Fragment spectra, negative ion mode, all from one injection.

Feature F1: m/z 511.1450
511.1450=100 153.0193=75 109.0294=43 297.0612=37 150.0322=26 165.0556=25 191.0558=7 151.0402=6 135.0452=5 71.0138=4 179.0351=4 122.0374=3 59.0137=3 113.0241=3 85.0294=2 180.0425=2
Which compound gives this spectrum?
Likely formula C23H28O13 ([M-H]-, ion C23H27O13-). CE 27.5.
Peak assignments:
511.1450 = C23H27O13- precursor
297.0612 = C13H13O8-
191.0558 = C7H11O6-
179.0351 = C9H7O4-
165.0556 = C9H9O3-
153.0193 = C7H5O4-
151.0402 = C8H7O3-
150.0322 = C8H6O3-•
135.0452 = C8H7O2-
109.0294 = C6H5O2-
71.0138 = C3H3O2-

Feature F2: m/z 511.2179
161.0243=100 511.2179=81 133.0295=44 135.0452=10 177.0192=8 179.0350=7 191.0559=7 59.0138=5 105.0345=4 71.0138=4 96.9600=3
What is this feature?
Likely formula C25H36O11 ([M-H]-, ion C25H35O11-). CE 27.5.
Peak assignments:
511.2179 = C25H35O11- precursor
191.0559 = C7H11O6-
179.0350 = C9H7O4-
177.0192 = C9H5O4-
161.0243 = C9H5O3-
135.0452 = C8H7O2-
133.0295 = C8H5O2-
105.0345 = C7H5O-
59.0138 = C2H3O2-

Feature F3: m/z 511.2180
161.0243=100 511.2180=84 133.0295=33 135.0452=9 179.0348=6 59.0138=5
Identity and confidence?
Likely formula C25H36O11 ([M-H]-, ion C25H35O11-). CE 27.5.
Peak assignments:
511.2180 = C25H35O11- precursor
179.0348 = C9H7O4-
161.0243 = C9H5O3-
135.0452 = C8H7O2-
133.0295 = C8H5O2-
59.0138 = C2H3O2-

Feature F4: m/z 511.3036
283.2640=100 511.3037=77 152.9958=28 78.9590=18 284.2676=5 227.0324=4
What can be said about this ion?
[M-H]- of LPG 18:0, C24H49O9P (rule-based lipid annotation). CE 27.5.
Peak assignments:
511.3037 = C24H48O9P- precursor
283.2640 = C18H35O2-
227.0324 = C6H12O7P-
152.9958 = C3H6O5P-
78.9590 = O3P-

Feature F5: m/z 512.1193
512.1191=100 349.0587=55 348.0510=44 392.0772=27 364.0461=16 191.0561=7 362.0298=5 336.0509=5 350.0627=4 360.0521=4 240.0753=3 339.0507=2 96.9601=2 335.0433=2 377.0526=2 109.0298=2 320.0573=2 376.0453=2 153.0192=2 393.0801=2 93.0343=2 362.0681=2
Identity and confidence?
Not annotated. CE 27.5.

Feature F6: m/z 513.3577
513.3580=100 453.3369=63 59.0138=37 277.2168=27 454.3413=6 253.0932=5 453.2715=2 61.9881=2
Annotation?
Composition C32H49O5-; not identified further. Class: Prenol lipids. CE 27.5.
Peak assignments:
513.3580 = C32H49O5- precursor
453.3369 = C30H45O3- (loss of C2H4O2)
59.0138 = C2H3O2-

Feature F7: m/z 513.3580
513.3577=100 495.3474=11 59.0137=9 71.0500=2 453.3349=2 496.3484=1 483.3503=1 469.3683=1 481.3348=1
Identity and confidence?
Composition C32H49O5-; not identified further. CE 27.5.
Peak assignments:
513.3577 = C32H49O5- precursor
495.3474 = C32H47O4- (loss of H2O)
483.3503 = C31H47O4- (loss of CH2O)
481.3348 = C31H45O4- (loss of CH4O)
469.3683 = C31H49O3- (loss of CO2)
71.0500 = C4H7O-
59.0137 = C2H3O2-

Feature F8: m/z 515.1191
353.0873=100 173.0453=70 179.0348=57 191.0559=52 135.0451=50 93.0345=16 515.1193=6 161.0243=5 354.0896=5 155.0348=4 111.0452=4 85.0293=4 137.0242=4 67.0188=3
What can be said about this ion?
3,4-di-O-caffeoylquinic acid, C25H24O12, [M-H]-, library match (level 2). SMILES O=C(C=Cc1ccc(O)c(O)c1)OC1CC(O)(C(=O)O)CC(O)C1OC(=O)C=Cc1ccc(O)c(O)c1. Compound class: Organic oxygen compounds / Organooxygen compounds. CE 27.5.
Peak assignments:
515.1193 = C25H23O12- precursor
353.0873 = C16H17O9- (loss of C9H6O3)
191.0559 = C7H11O6- quinate
179.0348 = C9H7O4- caffeate
173.0453 = C7H9O5-
161.0243 = C9H5O3- from *C(=O)C=Cc1ccc(O)c(O)c1
155.0348 = C7H7O4-
137.0242 = C7H5O3-
135.0451 = C8H7O2- from *C=Cc1ccc(O)c(O)c1
111.0452 = C6H7O2-
93.0345 = C6H5O-
85.0293 = C4H5O2-
67.0188 = C4H3O-

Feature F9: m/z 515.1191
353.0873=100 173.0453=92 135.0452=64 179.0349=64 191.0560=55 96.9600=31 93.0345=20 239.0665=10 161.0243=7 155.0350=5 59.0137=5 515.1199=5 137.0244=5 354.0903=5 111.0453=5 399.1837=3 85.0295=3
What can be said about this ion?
Level 2: 3,4-di-O-caffeoylquinic acid | C25H24O12 | [M-H]- | O=C(C=Cc1ccc(O)c(O)c1)OC1CC(O)(C(=O)O)CC(O)C1OC(=O)C=Cc1ccc(O)c(O)c1. Belongs to Organooxygen compounds. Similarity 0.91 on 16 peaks. CE 27.5.
Peak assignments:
515.1199 = C25H23O12- precursor
353.0873 = C16H17O9- (loss of C9H6O3)
191.0560 = C7H11O6- quinate
179.0349 = C9H7O4- caffeate
173.0453 = C7H9O5-
161.0243 = C9H5O3- from *C(=O)C=Cc1ccc(O)c(O)c1
155.0350 = C7H7O4-
137.0244 = C7H5O3-
135.0452 = C8H7O2- from *C=Cc1ccc(O)c(O)c1
111.0453 = C6H7O2-
93.0345 = C6H5O-
85.0295 = C4H5O2-
59.0137 = C2H3O2- acetate or sugar cross-ring ion

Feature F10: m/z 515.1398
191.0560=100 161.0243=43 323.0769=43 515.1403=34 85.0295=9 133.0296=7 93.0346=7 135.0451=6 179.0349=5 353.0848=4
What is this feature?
Composition C22H27O14-; not identified further. CE 27.5.
Peak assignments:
515.1403 = C22H27O14- precursor
323.0769 = C15H15O8- (loss of C7H12O6)
191.0560 = C7H11O6-
179.0349 = C9H7O4-
161.0243 = C9H5O3-
135.0451 = C8H7O2-
133.0296 = C8H5O2-
93.0346 = C6H5O-
85.0295 = C4H5O2-

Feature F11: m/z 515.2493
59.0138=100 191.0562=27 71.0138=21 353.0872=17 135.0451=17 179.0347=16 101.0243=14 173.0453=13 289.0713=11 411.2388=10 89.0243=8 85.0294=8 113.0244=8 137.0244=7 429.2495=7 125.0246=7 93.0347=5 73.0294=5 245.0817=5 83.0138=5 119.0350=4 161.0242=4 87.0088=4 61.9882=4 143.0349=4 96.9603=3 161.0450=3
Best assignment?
Composition C25H39O11-; not identified further. CE 27.5.
Peak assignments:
429.2495 = C22H37O8- (loss of C3H2O3)
411.2388 = C22H35O7- (loss of C3H4O4)
245.0817 = C14H13O4-
191.0562 = C7H11O6-
179.0347 = C9H7O4-
173.0453 = C7H9O5-
161.0242 = C9H5O3-
137.0244 = C7H5O3-
135.0451 = C8H7O2-
125.0246 = C6H5O3-
119.0350 = C4H7O4-
113.0244 = C5H5O3-
101.0243 = C4H5O3-
93.0347 = C6H5O-
89.0243 = C3H5O3-
87.0088 = C3H3O3-
85.0294 = C4H5O2-
83.0138 = C4H3O2-
73.0294 = C3H5O2-
71.0138 = C3H3O2-
59.0138 = C2H3O2-

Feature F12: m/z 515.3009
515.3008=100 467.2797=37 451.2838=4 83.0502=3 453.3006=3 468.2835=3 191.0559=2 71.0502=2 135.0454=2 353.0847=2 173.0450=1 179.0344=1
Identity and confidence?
Likely formula C30H44O7 ([M-H]-, ion C30H43O7-). CE 27.5.
Peak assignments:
515.3008 = C30H43O7- precursor
467.2797 = C29H39O5- (loss of CH4O2)
453.3006 = C29H41O4- (loss of CH2O3)
191.0559 = C7H11O6-
135.0454 = C8H7O2-
83.0502 = C5H7O-
71.0502 = C4H7O-

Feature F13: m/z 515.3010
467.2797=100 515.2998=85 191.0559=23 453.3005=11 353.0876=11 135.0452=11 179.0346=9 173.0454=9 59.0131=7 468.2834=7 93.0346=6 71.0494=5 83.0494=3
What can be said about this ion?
Likely formula C30H44O7 ([M-H]-, ion C30H43O7-). CE 27.5.
Peak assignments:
515.2998 = C30H43O7- precursor
467.2797 = C29H39O5- (loss of CH4O2)
453.3005 = C29H41O4- (loss of CH2O3)
191.0559 = C7H11O6-
179.0346 = C9H7O4-
173.0454 = C7H9O5-
135.0452 = C8H7O2-
93.0346 = C6H5O-
71.0494 = C4H7O-
59.0131 = C2H3O2-

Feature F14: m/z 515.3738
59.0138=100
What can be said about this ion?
Composition C32H51O5-; not identified further. CE 27.5.
Peak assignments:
59.0138 = C2H3O2-

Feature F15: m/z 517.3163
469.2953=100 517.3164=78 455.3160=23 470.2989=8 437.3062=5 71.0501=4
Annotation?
Likely formula C30H46O7 ([M-H]-, ion C30H45O7-). CE 27.5.
Peak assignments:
517.3164 = C30H45O7- precursor
469.2953 = C29H41O5- (loss of CH4O2)
455.3160 = C29H43O4- (loss of CH2O3)
437.3062 = C29H41O3- (loss of CH4O4)

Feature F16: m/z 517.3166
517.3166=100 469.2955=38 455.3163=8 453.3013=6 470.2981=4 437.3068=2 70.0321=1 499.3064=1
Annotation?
Likely formula C30H46O7 ([M-H]-, ion C30H45O7-). CE 27.5.
Peak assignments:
517.3166 = C30H45O7- precursor
469.2955 = C29H41O5- (loss of CH4O2)
455.3163 = C29H43O4- (loss of CH2O3)
453.3013 = C29H41O4- (loss of CH2O2 + H2O)
437.3068 = C29H41O3- (loss of CH4O4)

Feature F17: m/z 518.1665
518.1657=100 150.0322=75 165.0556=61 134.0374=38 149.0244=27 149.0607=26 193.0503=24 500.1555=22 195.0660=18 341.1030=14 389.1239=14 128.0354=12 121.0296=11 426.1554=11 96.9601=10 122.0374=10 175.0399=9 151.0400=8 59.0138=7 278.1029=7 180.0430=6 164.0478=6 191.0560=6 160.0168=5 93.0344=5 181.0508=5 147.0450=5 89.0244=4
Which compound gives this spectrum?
Likely formula C25H29NO11 ([M-H]-, ion C25H28NO11-). Class: Carboxylic acids and derivatives. CE 27.5.
Structure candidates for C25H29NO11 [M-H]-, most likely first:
19% COc1cc(C(O)C(CO)Oc2ccc(C=CC(=O)NC(CCC(=O)O)C(=O)O)cc2OC)ccc1O (in silico)
81% something else
Peak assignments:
518.1657 = C25H28NO11- precursor
500.1555 = C25H26NO10- (loss of H2O)
426.1554 = C23H24NO7- (loss of C2H4O4)
389.1239 = C20H21O8- (loss of C5H7NO3)
341.1030 = C19H17O6- (loss of C6H11NO5)
195.0660 = C10H11O4-
193.0503 = C10H9O4-
191.0560 = C7H11O6-
181.0508 = C9H9O4-
175.0399 = C10H7O3-
165.0556 = C9H9O3-
151.0400 = C8H7O3-
150.0322 = C8H6O3-•
149.0607 = C9H9O2-
149.0244 = C8H5O3-
147.0450 = C9H7O2-
134.0374 = C8H6O2-•
128.0354 = C5H6NO3-
122.0374 = C7H6O2-•
121.0296 = C7H5O2-
93.0344 = C6H5O-
89.0244 = C3H5O3-
59.0138 = C2H3O2-

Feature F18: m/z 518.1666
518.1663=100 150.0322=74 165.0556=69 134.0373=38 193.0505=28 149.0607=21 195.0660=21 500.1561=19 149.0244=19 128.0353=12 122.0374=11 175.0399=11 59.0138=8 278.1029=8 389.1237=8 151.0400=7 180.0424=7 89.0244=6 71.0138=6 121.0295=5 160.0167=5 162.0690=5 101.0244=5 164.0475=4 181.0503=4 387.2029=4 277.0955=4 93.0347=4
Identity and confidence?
Likely formula C25H29NO11 ([M-H]-, ion C25H28NO11-). Class: Carboxylic acids and derivatives. CE 27.5.
Structure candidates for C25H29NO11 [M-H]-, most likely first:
19% COc1cc(C(O)C(CO)Oc2ccc(C=CC(=O)NC(CCC(=O)O)C(=O)O)cc2OC)ccc1O (in silico)
81% something else
Peak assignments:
518.1663 = C25H28NO11- precursor
500.1561 = C25H26NO10- (loss of H2O)
389.1237 = C20H21O8- (loss of C5H7NO3)
278.1029 = C14H16NO5-
195.0660 = C10H11O4-
193.0505 = C10H9O4-
181.0503 = C9H9O4-
175.0399 = C10H7O3-
165.0556 = C9H9O3-
151.0400 = C8H7O3-
150.0322 = C8H6O3-•
149.0607 = C9H9O2-
149.0244 = C8H5O3-
134.0373 = C8H6O2-•
128.0353 = C5H6NO3-
122.0374 = C7H6O2-•
121.0295 = C7H5O2-
101.0244 = C4H5O3-
93.0347 = C6H5O-
89.0244 = C3H5O3-
71.0138 = C3H3O2-
59.0138 = C2H3O2-

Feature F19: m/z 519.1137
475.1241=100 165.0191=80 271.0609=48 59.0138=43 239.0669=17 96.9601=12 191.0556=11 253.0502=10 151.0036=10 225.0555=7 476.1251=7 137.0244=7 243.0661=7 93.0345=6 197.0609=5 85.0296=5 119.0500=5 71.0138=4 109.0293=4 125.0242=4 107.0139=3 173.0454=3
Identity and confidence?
Likely formula C24H24O13 ([M-H]-, ion C24H23O13-). CE 27.5.
Peak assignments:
475.1241 = C23H23O11- (loss of CO2)
271.0609 = C15H11O5-
253.0502 = C15H9O4-
243.0661 = C14H11O4-
225.0555 = C14H9O3-
197.0609 = C13H9O2-
191.0556 = C7H11O6-
165.0191 = C8H5O4-
137.0244 = C7H5O3-
119.0500 = C8H7O-
109.0293 = C6H5O2-
93.0345 = C6H5O-
85.0296 = C4H5O2-
71.0138 = C3H3O2-
59.0138 = C2H3O2-

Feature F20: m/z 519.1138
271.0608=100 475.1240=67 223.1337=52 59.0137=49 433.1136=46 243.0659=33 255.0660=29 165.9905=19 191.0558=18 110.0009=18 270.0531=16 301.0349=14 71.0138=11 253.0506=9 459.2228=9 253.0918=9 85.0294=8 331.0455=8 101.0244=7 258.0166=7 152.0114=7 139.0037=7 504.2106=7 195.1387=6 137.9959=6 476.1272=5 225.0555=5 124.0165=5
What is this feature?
Likely formula C24H24O13 ([M-H]-, ion C24H23O13-). Class: Flavonoids. CE 27.5.
Peak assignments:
475.1240 = C23H23O11- (loss of CO2)
433.1136 = C21H21O10- (loss of C3H2O3)
331.0455 = C16H11O8- (loss of C8H12O5)
271.0608 = C15H11O5-
270.0531 = C15H10O5-•
255.0660 = C15H11O4-
253.0506 = C15H9O4-
243.0659 = C14H11O4-
225.0555 = C14H9O3-
191.0558 = C7H11O6-
101.0244 = C4H5O3-
85.0294 = C4H5O2-
71.0138 = C3H3O2-
59.0137 = C2H3O2-

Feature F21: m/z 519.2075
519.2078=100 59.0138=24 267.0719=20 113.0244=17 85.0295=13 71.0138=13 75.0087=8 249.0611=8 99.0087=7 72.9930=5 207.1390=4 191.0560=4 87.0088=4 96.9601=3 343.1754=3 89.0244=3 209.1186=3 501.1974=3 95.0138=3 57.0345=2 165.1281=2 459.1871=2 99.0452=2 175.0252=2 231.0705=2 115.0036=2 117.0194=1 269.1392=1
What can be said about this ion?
Likely formula C23H36O13 ([M-H]-, ion C23H35O13-). CE 27.5.
Peak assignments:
519.2078 = C23H35O13- precursor
501.1974 = C23H33O12- (loss of H2O)
459.1871 = C21H31O11- (loss of C2H4O2)
269.1392 = C14H21O5-
267.0719 = C9H15O9-
249.0611 = C9H13O8-
209.1186 = C12H17O3-
207.1390 = C13H19O2-
191.0560 = C7H11O6-
175.0252 = C6H7O6-
165.1281 = C11H17O-
117.0194 = C4H5O4-
115.0036 = C4H3O4-
113.0244 = C5H5O3-
99.0452 = C5H7O2-
99.0087 = C4H3O3-
95.0138 = C5H3O2-
89.0244 = C3H5O3-
87.0088 = C3H3O3-
85.0295 = C4H5O2-
75.0087 = C2H3O3-
72.9930 = C2HO3-
71.0138 = C3H3O2-
59.0138 = C2H3O2-
57.0345 = C3H5O-

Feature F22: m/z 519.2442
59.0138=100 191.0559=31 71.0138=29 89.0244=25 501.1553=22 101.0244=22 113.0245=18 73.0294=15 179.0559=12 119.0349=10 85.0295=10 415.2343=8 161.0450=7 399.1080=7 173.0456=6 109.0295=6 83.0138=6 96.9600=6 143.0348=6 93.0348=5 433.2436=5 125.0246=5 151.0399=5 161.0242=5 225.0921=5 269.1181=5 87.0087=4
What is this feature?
Likely formula C24H40O12 ([M-H]-, ion C24H39O12-). CE 27.5.
Peak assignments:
415.2343 = C21H35O8- (loss of C3H4O4)
269.1181 = C17H17O3-
225.0921 = C15H13O2-
191.0559 = C7H11O6-
179.0559 = C6H11O6-
173.0456 = C7H9O5-
161.0450 = C6H9O5-
161.0242 = C9H5O3-
151.0399 = C8H7O3-
143.0348 = C6H7O4-
125.0246 = C6H5O3-
119.0349 = C4H7O4-
113.0245 = C5H5O3-
109.0295 = C6H5O2-
101.0244 = C4H5O3-
93.0348 = C6H5O-
89.0244 = C3H5O3-
85.0295 = C4H5O2-
83.0138 = C4H3O2-
73.0294 = C3H5O2-
71.0138 = C3H3O2-
59.0138 = C2H3O2-

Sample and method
Source given for the study: Coffea arabica
MS platform: Q Exactive
Dataset: Reference metabolome of Coffea arabica, several tissues, redundant spectra removed
